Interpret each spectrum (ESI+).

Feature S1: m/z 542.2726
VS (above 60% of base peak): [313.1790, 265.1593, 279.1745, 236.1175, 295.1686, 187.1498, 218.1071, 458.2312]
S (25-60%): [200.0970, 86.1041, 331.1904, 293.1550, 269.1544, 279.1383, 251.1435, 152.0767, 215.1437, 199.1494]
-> Likely formula C25H39N3O10 ([M+H]+, ion C25H40N3O10+). Likely class: Carboxylic acids and derivatives. It comes off at 3.4 min.
Ranked candidates for C25H39N3O10 [M+H]+: CC(C)CC(NC(=O)C(NCC(=O)C(O)C(O)C(O)CO)C(C)O)C(=O)NC(Cc1ccccc1)C(=O)O (in silico): 0.18 | CCC(C)C(NC(=O)C(NCC(=O)C(O)C(O)C(O)CO)C(C)O)C(=O)NC(Cc1ccccc1)C(=O)O (in silico): 0.03 | other: 0.79
Assigned peaks: 187.1498 = C14H19+ | 199.1494 = C15H19+ | 215.1437 = C15H19O+ | 251.1435 = C18H19O+ | 265.1593 = C19H21O+ | 269.1544 = C18H21O2+ | 293.1550 = C20H21O2+ | 458.2312 = C24H32N3O6+ (CH8O4 lost)

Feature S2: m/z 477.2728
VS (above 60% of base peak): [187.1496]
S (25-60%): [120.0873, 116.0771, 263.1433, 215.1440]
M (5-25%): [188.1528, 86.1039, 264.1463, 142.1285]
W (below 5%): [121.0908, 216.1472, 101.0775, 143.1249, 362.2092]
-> Likely formula C24H36N4O6 ([M+H]+, ion C24H37N4O6+). Likely class: Polypeptides. It comes off at 3.7 min.
Ranked candidates for C24H36N4O6 [M+H]+: CCC(C)C(NC(=O)C(N)C(C)O)C(=O)NC(Cc1ccccc1)C(=O)N1CCCC1C(=O)O (in silico): 0.13 | CC(C)CC(NC(=O)C(N)C(C)O)C(=O)NC(Cc1ccccc1)C(=O)N1CCCC1C(=O)O (in silico): 0.08 | other: 0.79
Assigned peaks: 187.1496 = C14H19+ | 215.1440 = C15H19O+

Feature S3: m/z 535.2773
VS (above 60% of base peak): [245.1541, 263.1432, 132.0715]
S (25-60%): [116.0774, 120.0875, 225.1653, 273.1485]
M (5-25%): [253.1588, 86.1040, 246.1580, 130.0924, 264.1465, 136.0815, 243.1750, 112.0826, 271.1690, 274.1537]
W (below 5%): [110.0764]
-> Likely formula C26H38N4O8 ([M+H]+, ion C26H39N4O8+). It comes off at 3.7 min.
Assigned peaks: 225.1653 = C17H21+ | 243.1750 = C17H23O+ | 245.1541 = C16H21O2+

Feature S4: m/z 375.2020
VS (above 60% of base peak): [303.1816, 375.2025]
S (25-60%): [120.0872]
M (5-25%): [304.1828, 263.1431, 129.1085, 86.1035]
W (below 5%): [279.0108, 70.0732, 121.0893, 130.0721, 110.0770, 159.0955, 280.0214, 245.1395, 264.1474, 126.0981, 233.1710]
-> Likely formula C16H32O8 ([M+Na]+, ion C16H32NaO8+). Likely class: Carboxylic acids and derivatives. It comes off at 3.9 min.
Ranked candidates for C16H32O8 [M+Na]+: CCCOCCOCCOCCOCCOCCOCCC(=O)O: 0.10 | CC(C)OCCOCCOCCOCCOCCOCCC(=O)O: 0.08 | other: 0.82

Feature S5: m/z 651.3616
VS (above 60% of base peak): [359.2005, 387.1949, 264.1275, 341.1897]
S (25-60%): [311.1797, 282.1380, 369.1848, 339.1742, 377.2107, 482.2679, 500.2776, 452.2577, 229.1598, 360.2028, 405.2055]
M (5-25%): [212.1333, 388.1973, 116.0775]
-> Likely formula C32H50N4O10 ([M+H]+, ion C32H51N4O10+). It comes off at 4.0 min.
Ranked candidates for C32H50N4O10 [M+H]+: CC(C)CC(NC(=O)C(Cc1ccccc1)NCC(=O)C(O)C(O)C(O)CO)C(=O)NC(CC(C)C)C(=O)N1CCCC1C(=O)O (in silico): 0.18 | other: 0.82
Assigned peaks: 229.1598 = C16H21O+ | 359.2005 = C20H27N2O4+ | 369.1848 = C21H25N2O4+ | 377.2107 = C20H29N2O5+ | 387.1949 = C21H27N2O5+ | 405.2055 = C21H29N2O6+ | 500.2776 = C27H38N3O6+

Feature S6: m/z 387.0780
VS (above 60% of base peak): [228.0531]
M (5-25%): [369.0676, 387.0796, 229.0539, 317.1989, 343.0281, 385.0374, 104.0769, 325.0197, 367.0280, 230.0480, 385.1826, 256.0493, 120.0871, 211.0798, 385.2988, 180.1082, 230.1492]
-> Formula only (level 4): ion C15H12FN8O2S+; adduct uncertain. It comes off at 4.4 min.
Assigned peaks: 228.0531 = C10H6N5O2+ | 369.0676 = C15H10FN8OS+ (H2O lost) | 387.0796 = C15H12FN8O2S+ precursor

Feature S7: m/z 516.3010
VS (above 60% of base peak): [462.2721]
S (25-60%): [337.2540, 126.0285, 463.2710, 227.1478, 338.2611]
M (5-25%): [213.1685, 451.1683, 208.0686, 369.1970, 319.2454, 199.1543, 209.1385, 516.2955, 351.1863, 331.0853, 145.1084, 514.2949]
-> Taurocholic acid, CC(CCC(=O)NCCS(=O)(=O)O)C1CCC2C3C(O)CC4CC(O)CCC4(C)C3CC(O)C12C or a close isomer (C26H45NO7S, [M+H]+). Likely class: Steroids and steroid derivatives. It comes off at 4.7 min.
Ranked candidates for C26H45NO7S [M+H]+: Taurocholic acid, CC(CCC(=O)NCCS(=O)(=O)O)C1CCC2C3C(O)CC4CC(O)CCC4(C)C3CC(O)C12C: 0.48 | CC(CCC(=O)NCCS(=O)(=O)O)C1CCC2C3(O)CCC4CC(O)CCC4(C)C3CC(O)C12C: 0.06 | other: 0.46
Assigned peaks: 199.1543 = C12H23S+ | 213.1685 = C13H25S+ | 227.1478 = C13H23OS+ | 331.0853 = C14H19O7S+ | 337.2540 = C24H33O+ | 351.1863 = C16H31O6S+ | 369.1970 = C16H33O7S+ | 462.2721 = C26H40NO4S+ (3 H2O lost) | 463.2710 = C23H43O7S+ (C3H3N lost)

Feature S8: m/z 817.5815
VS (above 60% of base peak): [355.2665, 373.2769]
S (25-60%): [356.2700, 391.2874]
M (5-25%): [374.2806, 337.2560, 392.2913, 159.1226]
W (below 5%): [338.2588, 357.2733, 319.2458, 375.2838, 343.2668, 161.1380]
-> Ion formula probably C48H81O10+. It comes off at 5.2 min.
Ranked candidates for C24H40O5 [2M+H]+: cholic acid, CC(CCC(=O)O)C1CCC2C3C(O)CC4CC(O)CCC4(C)C3CC(O)C12C: 0.30 | other: 0.70
Assigned peaks: 337.2560 = C24H33O+ | 355.2665 = C24H35O2+ | 373.2769 = C24H37O3+ | 391.2874 = C24H39O4+

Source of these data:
Sample origin: Mus musculus
MS platform: impact
Material: feces
Health: Chagas disease (infected)
Treatment: Trypanosoma cruzi infection (CL+Luc)
Infection phase: post
Method: LC-MS C18 positive ESI, maXis Impact
Time: day 64 post-infection
Latitude and longitude as deposited: 32.84 N, 117.26 W
Extract: 50% methanol
